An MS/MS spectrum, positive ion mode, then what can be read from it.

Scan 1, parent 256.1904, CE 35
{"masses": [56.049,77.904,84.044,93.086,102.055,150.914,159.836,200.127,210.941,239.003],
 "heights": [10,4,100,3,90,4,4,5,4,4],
 "label": ["C3H6N+","","C4H6NO+","","C4H8NO2+","","","C10H18NO3+ (C4H8 lost)","",""]}
Best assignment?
Ion formula C14H26NO3+; adduct and structure open. Likely class: Carboxylic acids and derivatives. Confidence 0.93. tR 3.4 min.
Possible structures for C14H25NO3 [M+H]+ (probability): 2-(decanoylamino)but-2-enoic acid, CC=C(NC(=O)CCCCCCCCC)C(=O)O: 0.12 | other: 0.88

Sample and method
Organism or sample type: Homo sapiens
Acquired on: Obitrap ID-X Tribrid
Method: HILIC, positive ESI, metabolomics
Material: tibial bone
Time: 872 days post-mortem
Decomposition stage: Skeletonised
Clinical group: deceased body donor
Study: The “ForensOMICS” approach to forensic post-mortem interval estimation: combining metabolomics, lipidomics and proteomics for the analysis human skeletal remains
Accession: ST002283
